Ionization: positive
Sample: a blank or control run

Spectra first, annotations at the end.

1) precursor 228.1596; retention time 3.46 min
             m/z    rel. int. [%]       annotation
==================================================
         81.0700              6.9          C6H9+
         85.0649             23.1         C5H9O+
         90.9766              4.5
         95.0493              7.9         C6H7O+
         95.0855              8.7         C7H11+
         99.0442              3.8
        105.0700              3.7
        107.0857             12.4         C8H11+
        109.0649             53.6         C7H9O+
        109.1013             14.2         C8H13+
        111.0807              4.0        C7H11O+
        113.0598             84.8        C6H9O2+
        114.0633              6.6
        119.0857             13.4         C9H11+
        121.1014              5.7         C9H13+
        123.0805             11.8        C8H11O+
        123.1170             13.0         C9H15+
        125.0963              5.0        C8H13O+
        133.1014              6.0 C10H13+ (C2H9NO3 lost)
        135.0807             93.5 C9H11O+ (C3H11NO2 lost)
        136.0841             12.8
        137.0965              5.8 C9H13O+ (C3H9NO2 lost)
        147.1171             38.9 C11H15+ (CH7NO3 lost)
        149.0598             18.4
        151.1119             58.6 C10H15O+ (C2H7NO2 lost)
        152.1154              5.0
        153.0914              4.6 C9H13O2+ (C3H9NO lost)
        157.1014              3.8
        163.9404              5.3
        165.1275             13.8 C11H17O+ (CH5NO2 lost)
        175.1119             26.9 C12H15O+ (2 H2O + NH3 lost)
        176.1153              4.6
        193.1228            100.0 C12H17O2+ (H2O + NH3 lost)
        194.1262             15.2
        211.1332             54.8 C12H19O3+ (NH3 lost)
        212.1367              4.9
2) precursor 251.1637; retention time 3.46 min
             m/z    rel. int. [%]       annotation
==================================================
         57.0340             29.4         C3H5O+
         59.0496             28.6         C3H7O+
         80.9480             14.6
         83.0493              9.5         C5H7O+
         83.0605              9.7
         85.0649             32.0         C5H9O+
         93.0699             64.7          C7H9+
         95.0855             11.7         C7H11+
         99.0442             14.4        C5H7O2+
         99.0806             12.4        C6H11O+
        101.0599             10.3        C5H9O2+
        105.0701             25.5          C8H9+
        107.0856             25.1         C8H11+
        109.0649             20.2         C7H9O+
        109.1014              9.5         C8H13+
        111.0805             34.7        C7H11O+
        113.0598             17.6        C6H9O2+
        121.0651             12.6         C8H9O+
        123.0806             44.6        C8H11O+
        125.0965             20.7        C8H13O+
        133.1014             62.4        C10H13+
        135.0808             18.8        C9H11O+
        145.1013             12.0        C11H13+
        147.0573             28.7
        149.0962              8.9       C10H13O+
        151.1119             47.1       C10H15O+
        159.0651             11.1
        169.1225             60.6 C10H17O2+ (C5H6O lost)
        173.0813             16.2
        175.0521             28.1
        175.1119             27.5 C12H15O+ (C3H8O2 lost)
        187.1488             10.9 C14H19+ (CH2O2 + H2O lost)
        193.1215             22.6 C12H17O2+ (C3H6O lost)
        215.1431             11.1 C15H19O+ (2 H2O lost)
        233.1536             23.6 C15H21O2+ (H2O lost)
        251.1632            100.0 C15H23O3+ precursor
3) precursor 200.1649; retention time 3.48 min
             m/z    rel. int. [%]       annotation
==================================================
         55.9349             11.7
         67.0546             32.4          C5H7+
         69.0702             28.9          C5H9+
         71.0494             26.4         C4H7O+
         74.0967             10.3
         81.0700            100.0          C6H9+
         82.0734             12.1
         83.0857             11.8         C6H11+
         85.0649             56.4         C5H9O+
         88.9684             13.6
         90.9477              9.4
         91.0543             10.8          C7H7+
         95.0856             96.2         C7H11+
         96.0890             10.0
         97.0648             12.1         C6H9O+
         99.0805             12.5        C6H11O+
        105.0700             18.7 C8H9+ (C3H13NO2 lost)
        107.0856             14.8 C8H11+ (C3H11NO2 lost)
        115.9795             24.9
        119.0857             15.2 C9H11+ (C2H11NO2 lost)
        121.1013             15.6 C9H13+ (C2H9NO2 lost)
        123.0807             13.0 C8H11O+ (C3H11NO lost)
        123.1172             11.4 C9H15+ (C2H7NO2 lost)
        128.1435             18.3
        128.9510             60.8
        131.9745             57.1
        135.9454             17.5
        143.0180             11.8
        146.9616             25.2
        147.1171             58.3 C11H15+ (2 H2O + NH3 lost)
        149.9850             11.3
        158.9613             26.2
        159.9692             22.1
        165.1276             34.2 C11H17O+ (H2O + NH3 lost)
        177.9566              9.6
        183.1380             17.0 C11H19O2+ (NH3 lost)
4) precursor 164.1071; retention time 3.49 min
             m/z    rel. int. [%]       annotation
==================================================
         55.0547              1.2
         71.0494              4.8 C4H7O+ (C6H7N lost)
         83.0605              1.6
         89.0598              1.6
         91.0542              1.3
         93.0698              1.1
         94.0651            100.0 C6H8N+ (C4H6O lost)
         95.0492              1.2
         95.0685              7.9
        100.0243              2.9
        105.0337              1.4
        105.0699              1.8
        106.0652              5.0 C7H8N+ (C3H6O lost)
        107.0492              1.5
        107.0855              1.1
        117.0699              1.1
        119.0858              1.4
        120.0810             11.9 C8H10N+ (C2H4O lost)
        122.0966              2.9
        123.0807              1.8
        124.0872              3.8
        134.0601              1.2
        137.0965              1.7
        141.9792              1.0
        142.9783              1.6
        148.0868              1.5
        164.1071             71.8 C10H14NO+ precursor
5) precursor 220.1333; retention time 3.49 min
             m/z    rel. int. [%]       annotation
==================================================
         53.0027              1.0
         58.0656              1.1
         67.0546              1.8
         69.0338             16.7         C4H5O+
         69.0702            100.0          C5H9+
         70.0372              1.3
         70.0735              5.6
         90.9766             29.4
         91.0543              1.4
         91.8887              1.3
        101.0600              1.1
        105.0336              1.0
        109.0648              1.0
        109.1013              1.5
        113.0597              6.3        C6H9O2+
        123.0807              2.4
        127.0393              1.8
        129.0548              1.1
        132.0811              5.3 C9H10N+ (C4H8O2 lost)
        133.0844              1.1
        137.0961              1.3
        143.0179              1.5
        161.0963              1.5
        163.1114              1.3
        174.1280              2.9
        174.9851              1.6
        178.1228              1.4
        180.1019              1.1
        188.1073              1.1
        202.1230             61.4 C13H16NO+ (H2O lost)
        203.1266              9.7
        220.1332             13.4 C13H18NO2+ precursor
6) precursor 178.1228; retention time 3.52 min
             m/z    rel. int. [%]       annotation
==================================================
         55.0547              5.9          C4H7+
         60.0448              8.4        C2H6NO+
         64.9778              8.0
         69.0338              5.3         C4H5O+
         71.0493              4.4         C4H7O+
         73.0287              9.5
         79.0544              6.4 C6H7+ (C5H9NO lost)
         83.0856             10.3 C6H11+ (C5H5NO lost)
         88.0217             14.3
         91.0542             32.7 C7H7+ (C4H9NO lost)
         93.0700              5.7 C7H9+ (C4H7NO lost)
         95.0854              5.0 C7H11+ (C4H5NO lost)
         97.1012             13.3 C7H13+ (C4H3NO lost)
         99.0442              5.8
        105.0336             16.0 C7H5O+ (C4H11N lost)
        105.0700              9.6 C8H9+ (C3H7NO lost)
        107.0856              6.4 C8H11+ (C3H5NO lost)
        108.0809             42.5 C7H10N+ (C4H6O lost)
        119.0493              5.4 C8H7O+ (C3H9N lost)
        119.0858             25.1 C9H11+ (C2H5NO lost)
        121.0648              5.3 C8H9O+ (C3H7N lost)
        121.1013             11.4 C9H13+ (C2H3NO lost)
        122.0965             22.8 C8H12N+ (C3H4O lost)
        123.0807              4.6 C8H11O+ (C3H5N lost)
        125.0962              5.6 C8H13O+ (C3H3N lost)
        128.9509              4.7
        131.9746             13.5
        133.0647              7.1 C9H9O+ (C2H7N lost)
        133.1014             11.5 C10H13+ (CH3NO lost)
        136.1122              4.9 C9H14N+ (C2H2O lost)
        137.0964             17.5 C9H13O+ (C2H3N lost)
        152.0708             12.2
        155.9747              8.5
        161.0961             10.1 C11H13O+ (NH3 lost)
        174.9853              4.9
        178.1228            100.0 C11H16NO+ precursor
7) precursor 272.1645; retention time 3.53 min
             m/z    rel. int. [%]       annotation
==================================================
         58.0656              1.6 C3H8N+ dimethyliminium
         88.0757             19.1 C4H10NO+ (piece *CC[N+](C)(C)[O-])
        155.0856              2.2        C12H11+
        165.0699              1.2
        167.0856            100.0 C13H11+ (piece *C(c1ccccc1)c1ccccc1)
        168.0889             16.1
        183.0807              3.7
        272.1645              3.4 C17H22NO2+ precursor
8) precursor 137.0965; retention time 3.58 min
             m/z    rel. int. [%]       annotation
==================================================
         55.0183              5.7 C3H3O+ (C6H10 lost)
         55.0547              6.0 C4H7+ (C5H6O lost)
         55.9349             16.3
         56.9653             26.9
         67.0546             27.6 C5H7+ (C4H6O lost)
         72.9374             15.6
         79.0543             10.5 C6H7+ (C3H6O lost)
         81.0701             39.9 C6H9+ (C3H4O lost)
         82.0653             15.7
         88.9685             10.9
         91.0542             19.8 C7H7+ (C2H6O lost)
         91.8895              5.3
         93.0699             18.0 C7H9+ (C2H4O lost)
         95.0492             14.1 C6H7O+ (C3H6 lost)
         95.0856             62.7 C7H11+ (C2H2O lost)
         96.0888              6.7
         96.9611              4.9
         97.0649             17.1 C6H9O+ (C3H4 lost)
        109.0650              7.4 C7H9O+ (C2H4 lost)
        109.0760              8.6
        109.1012             30.4 C8H13+ (CO lost)
        110.0601             14.9
        111.0555             23.5
        111.9685              6.8
        113.9639             40.7
        116.0023              5.1
        119.0858              7.5 C9H11+ (H2O lost)
        120.0446              5.5
        121.0284              8.1
        121.0399              5.7
        121.0651             12.1 C8H9O+ (CH4 lost)
        121.1014             12.3
        122.0727              5.5
        128.9510             30.0
        131.9747              5.9
        137.0965            100.0 C9H13O+ precursor
9) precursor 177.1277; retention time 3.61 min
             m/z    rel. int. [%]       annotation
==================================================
         55.9348              5.5
         69.0339              8.5         C4H5O+
         72.0447             32.5
         73.0287             11.6
         75.0936              4.3
         88.0216             32.0
         91.0543             13.9 C7H7+ (C5H10O lost)
         93.0699             14.4 C7H9+ (C5H8O lost)
         95.0129              8.6
         95.0491              5.1 C6H7O+ (C6H10 lost)
         95.0856              8.2 C7H11+ (C5H6O lost)
         99.0442              5.9
        105.0337            100.0 C7H5O+ (C5H12 lost)
        105.0700              6.7 C8H9+ (C4H8O lost)
        107.0856             24.9 C8H11+ (C4H6O lost)
        119.0493             46.4 C8H7O+ (C4H10 lost)
        119.0857             69.6 C9H11+ (C3H6O lost)
        120.0892              6.0
        121.1014             36.2 C9H13+ (C3H4O lost)
        122.0602              6.9
        123.0441              5.8
        128.9511             14.7
        131.9746              7.3
        132.0811              8.4
        133.0651             42.1 C9H9O+ (C3H8 lost)
        135.1123              4.8
        135.1172             23.3 C10H15+ (C2H2O lost)
        137.0963             13.3 C9H13O+ (C3H4 lost)
        145.0289              9.9
        146.9615              9.8
        149.1325             10.4 C11H17+ (CO lost)
        159.1169             46.1 C12H15+ (H2O lost)
        160.0760              6.5
        161.0964              5.8 C11H13O+ (CH4 lost)
        174.0739              5.3
        177.1276             43.2 C12H17O+ precursor
10) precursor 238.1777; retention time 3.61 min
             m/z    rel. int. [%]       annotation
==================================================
         59.0496              4.3         C3H7O+
         89.0598              4.7
         93.0700              2.2
         97.0651              2.2
        101.0598             12.0        C5H9O2+
        105.0335              3.0
        107.0856              1.5
        109.0650              2.2
        109.1015              1.4
        113.0598              1.5
        120.0809              1.3
        121.1014             22.5         C9H13+
        123.0806            100.0        C8H11O+
        124.0841              6.0
        132.0809              1.4
        133.0861              2.1
        135.1170              1.8
        137.0965              2.4
        139.1122              5.1 C9H15O+ (C3H10NNaO lost)
        141.0912              2.2
        145.1016              2.1
        148.0759              1.3
        160.0757              1.7
        161.0959              2.0
        161.1327              2.5
        163.0754              2.1
        163.1118             12.4
        170.1091              1.5
        179.1068              4.4
        181.1226              3.7
        185.1329              2.6
        202.1233              3.0
        203.1434              3.6
        220.1332              1.8
        221.1537              2.7
        238.1777              5.9 C12H25NNaO2+ precursor
11) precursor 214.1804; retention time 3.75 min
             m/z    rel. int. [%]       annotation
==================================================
         55.0547             10.3          C4H7+
         67.0546             24.9          C5H7+
         69.0702             33.3          C5H9+
         71.0495              9.3         C4H7O+
         79.0545             12.9          C6H7+
         81.0701             47.0          C6H9+
         83.0857             25.2         C6H11+
         85.0651             22.8         C5H9O+
         93.0702             14.7          C7H9+
         95.0856            100.0         C7H11+
         97.0649             47.6         C6H9O+
        100.1123              9.5
        105.0701             11.5          C8H9+
        107.0857             10.4         C8H11+
        109.1013             33.2         C8H13+
        111.0808             16.3        C7H11O+
        119.0860             21.6 C9H11+ (C3H13NO2 lost)
        121.1013             24.3 C9H13+ (C3H11NO2 lost)
        123.0806             70.7
        135.1174             16.3 C10H15+ (C2H9NO2 lost)
        137.0603             18.8
        137.0966             23.3 C9H13O+ (C3H11NO lost)
        141.0912             12.2 C8H13O2+ (C4H11N lost)
        151.0757             23.0
        154.1230             14.8 C9H16NO+ (C3H8O lost)
        161.1323             41.4 C12H17+ (2 H2O + NH3 lost)
        173.0811             11.0
        179.1434             28.5 C12H19O+ (H2O + NH3 lost)
        181.1228             16.9
        195.1389             11.0
        197.1183              8.8
        197.1542             11.3 C12H21O2+ (NH3 lost)
        198.0506             16.5
        198.1495             11.3 C11H20NO2+ (CH4 lost)
        199.1337             12.2
        214.1808             12.3 C12H24NO2+ precursor
12) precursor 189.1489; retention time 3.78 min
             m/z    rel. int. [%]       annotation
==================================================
         55.0547             36.5          C4H7+
         57.0703              6.8          C4H9+
         59.0496             13.7         C3H7O+
         62.9821              4.5
         67.0546              7.8          C5H7+
         69.0338              5.7         C4H5O+
         69.0702             19.4          C5H9+
         79.0544             14.2          C6H7+
         81.0700             17.3          C6H9+
         83.0492              3.7
         83.0857             38.7         C6H11+
         86.0965              3.6
         93.0700              3.6
         95.0491              5.1 C6H7O+ (C4H14O2 lost)
         95.0855              4.9 C7H11+ (C3H10O3 lost)
         97.1012            100.0 C7H13+ (C3H8O3 lost)
        105.0337              5.6
        105.0698              3.7
        105.9629              5.7
        107.0856             25.1 C8H11+ (C2H10O3 lost)
        110.1047              3.4
        111.0805              7.2 C7H11O+ (C3H10O2 lost)
        119.0858             15.9 C9H11+ (CH10O3 lost)
        121.1014              8.8 C9H13+ (CH8O3 lost)
        122.1046              4.0
        125.0963             63.4 C8H13O+ (C2H8O2 lost)
        126.0996              7.0
        133.1014              3.5
        139.1120             10.2 C9H15O+ (CH6O2 lost)
        139.9825              5.0
        143.0704              4.0
        143.1068              8.4 C8H15O2+ (C2H6O lost)
        162.0548              3.5
        166.0291              4.7
        167.0551              5.5
        167.9770              6.8
13) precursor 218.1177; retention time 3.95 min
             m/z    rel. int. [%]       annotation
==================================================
         57.0703              1.5
         69.0338              1.5
         80.9481              1.5
         82.9450             16.7
         83.0492              1.7
         90.9766              4.7
         91.8888              1.9
         97.0649              7.5         C6H9O+
        103.0753              1.3
        107.0858              1.2
        111.0442              2.2
        113.0599             10.5        C6H9O2+
        125.0599             17.1 C7H9O2+ (C6H7N lost)
        126.0630              1.5
        143.0731              3.4
        144.0811              2.3
        145.0651              3.1
        146.0603            100.0 C9H8NO+ (C4H8O lost)
        147.0637              9.5
        155.0704              3.9
        155.0817              1.7
        158.0965             39.0 C11H12N+ (C2H4O2 lost)
        159.0994              5.4
        168.0809              6.3 C12H10N+ (CH6O2 lost)
        173.0814              1.3
        176.9726              2.8
        180.1840              1.3
        183.1020              2.1
        185.0829              1.5
        186.0917             91.7 C12H12NO+ (CH4O lost)
        187.0952             13.9
        200.1075             11.8 C13H14NO+ (H2O lost)
        201.0914              1.9
        201.1111              1.2
        209.1903              1.3
        218.1177             38.9 C13H16NO2+ precursor
14) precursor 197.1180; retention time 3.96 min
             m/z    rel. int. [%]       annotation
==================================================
         62.9821             29.0
         67.0547             17.6          C5H7+
         71.0495             14.4         C4H7O+
         79.0546             13.3          C6H7+
         81.0702             17.1          C6H9+
         85.0651             10.1         C5H9O+
         90.9768             12.8
         93.0700             38.7          C7H9+
         95.0855             43.5         C7H11+
         97.0651             14.6         C6H9O+
        105.0700             36.0 C8H9+ (C3H8O3 lost)
        106.9921             45.8
        107.0856             30.8 C8H11+ (C3H6O3 lost)
        109.0651              9.6 C7H9O+ (C4H8O2 lost)
        109.1014             50.4 C8H13+ (C3H4O3 lost)
        119.0858             90.2 C9H11+ (C2H6O3 lost)
        120.0892             10.3
        121.1014            100.0 C9H13+ (C2H4O3 lost)
        122.1048             10.3
        123.0807             46.3 C8H11O+ (C3H6O2 lost)
        125.0029             77.8
        125.0601             10.9 C7H9O2+ (C4H8O lost)
        135.1173             18.1 C10H15+ (CH2O3 lost)
        137.0967             32.6 C9H13O+ (C2H4O2 lost)
        139.0760             16.9 C8H11O2+ (C3H6O lost)
        139.1124             20.4 C9H15O+ (C2H2O2 lost)
        145.1014             46.0
        153.1391             13.6
        158.0031             60.1
        161.1325             34.2
        163.1121             15.1
        165.0913             10.7 C10H13O2+ (CH4O lost)
        174.9855             12.7
        176.0141             15.4
        179.1434             11.3
        197.1180             25.2 C11H17O3+ precursor
15) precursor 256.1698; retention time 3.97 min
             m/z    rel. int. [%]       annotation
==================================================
         59.0496             10.6         C3H7O+
        105.0337              8.0         C7H5O+
        117.0912              2.3
        123.0807              1.4
        163.0755             21.6
        164.0789              3.1
        165.0701              1.3
        167.0858            100.0 C13H11+ (C4H11NO lost)
        168.0891             14.9
        214.1207              1.1
16) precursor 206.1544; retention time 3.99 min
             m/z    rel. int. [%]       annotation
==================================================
         57.0704             14.2          C4H9+
         59.0496              1.5
         69.0338              1.7
         73.0650              5.3         C4H9O+
         80.9480              6.5
         81.0700              1.4
         84.9598             76.7
         85.0649             10.1         C5H9O+
         91.0543              2.4
         93.0700              1.5
         99.0440              2.1
        102.9703              8.4
        105.0700            100.0          C8H9+
        106.0734              7.8
        107.0856              2.7
        109.0653              1.5
        116.0530              3.3
        120.0810              2.7
        122.0966             68.6 C8H12N+ (C5H8O lost)
        123.1000              6.4
        125.9865             15.6
        133.0651             10.5 C9H9O+ (C4H11N lost)
        143.9972             22.3
        149.0963              5.2 C10H13O+ (C3H7N lost)
        149.1327              2.9
        151.0755              3.6
        163.0754              3.3
        165.1276              2.7
        171.1173              1.9
        189.1276              7.6 C13H17O+ (NH3 lost)
        198.9759              1.9
        206.1543             25.6 C13H20NO+ precursor
17) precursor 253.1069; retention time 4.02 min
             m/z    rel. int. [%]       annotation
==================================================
         81.0701              1.2
         83.0858              1.0
         85.0649              2.7
         87.0442             39.0        C4H7O2+
         88.0475              1.9
         93.0699              1.2
         95.0855              2.4
         97.0648              2.5
        105.0336             32.1         C7H5O+
        106.0369              2.0
        109.1013              1.7
        113.0598              1.3
        115.0755              5.3       C6H11O2+
        119.0860              1.5
        121.1013              1.4
        123.0419              2.2
        123.0807              2.5
        149.0599            100.0        C9H9O2+
        150.0632             10.5
        159.1171              4.4
        161.0961              1.1
        163.0754             15.1 C10H11O2+ (C3H6O3 lost)
        177.0913              2.0
        186.9125              1.0
        198.0814              1.5
        214.1204              2.8
        219.1379              6.5
        235.1695              1.5
18) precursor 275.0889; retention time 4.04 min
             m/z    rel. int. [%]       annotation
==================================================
         62.9820              2.5
         69.0701              4.3          C5H9+
         80.9480              8.2
         81.0701              9.4          C6H9+
         83.0858              5.5         C6H11+
         85.0649              6.0         C5H9O+
         90.9767              6.3
         91.8893              3.3
         93.0701              3.2          C7H9+
         95.0855             12.4         C7H11+
         97.0648              4.3         C6H9O+
         99.0805              8.4        C6H11O+
        101.0598              4.1        C5H9O2+
        106.0655              3.9
        107.0859              4.9         C8H11+
        109.0651              4.3         C7H9O+
        109.1013              4.9         C8H13+
        111.0807              3.5        C7H11O+
        113.0597             21.8        C6H9O2+
        119.0859              2.8         C9H11+
        121.1014             11.1         C9H13+
        123.0804              4.9        C8H11O+
        123.1167              3.7         C9H15+
        125.9714              3.4
        127.1121              4.6
        129.0187              3.2        C5H5O4+
        131.0860              3.7        C10H11+
        157.0498              3.4        C7H9O4+
        171.1381              5.0
        195.1023              6.2 C11H15O3+ (C2HNaO2 lost)
        227.1277              5.7
        229.1991              4.0
        241.7410              3.2
        275.0891            100.0 C13H16NaO5+ precursor

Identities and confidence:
1 (228.1596): Composition C12H22NO3+; not identified further.
2 (251.1637): Composition C15H23O3+; not identified further.
3 (200.1649): Composition C11H22NO2+; not identified further.
4 (164.1071): C10H14NO+; most likely C10H13NO as [M+H]+. No structure assigned.
5 (220.1333): C13H18NO2+; most likely C13H17NO2 as [M+H]+. No structure assigned. Estimated probability 0.90.
6 (178.1228): Composition C11H16NO+; not identified further. Estimated probability 0.99.
7 (272.1645): [M+H]+, C17H21NO2, C[N+](C)([O-])CCOC(c1ccccc1)c1ccccc1, Diphenhydramine-N-oxide [level 2]
8 (137.0965): Composition C9H13O+; not identified further. Estimated probability 1.00.
9 (177.1277): Composition C12H17O+; not identified further.
10 (238.1777): Composition C12H25NNaO2+; not identified further. This ion alone may not settle the call.
11 (214.1804): Composition C12H24NO2+; not identified further. Estimated probability 0.99.
12 (189.1489): C10H21O3+; most likely C10H20O3 as [M+H]+. No structure assigned. Class: Fatty Acyls.
13 (218.1177): C13H16NO2+; most likely C13H15NO2 as [M+H]+. No structure assigned.
14 (197.1180): Composition C11H17O3+; not identified further. Possibly formed in the source.
15 (256.1698): Composition C17H22NO+; not identified further. Class: Benzene and substituted derivatives. Estimated probability 1.00.
16 (206.1544): C13H20NO+; most likely C13H19NO as [M+H]+. No structure assigned.
17 (253.1069): C13H17O5+; most likely C13H16O5 as [M+H]+. No structure assigned. Class: Benzene and substituted derivatives. Estimated probability 0.95.
18 (275.0889): C13H16NaO5+; most likely C13H16O5 as [M+Na]+. No structure assigned. Class: Benzene and substituted derivatives. This ion alone may not settle the call.
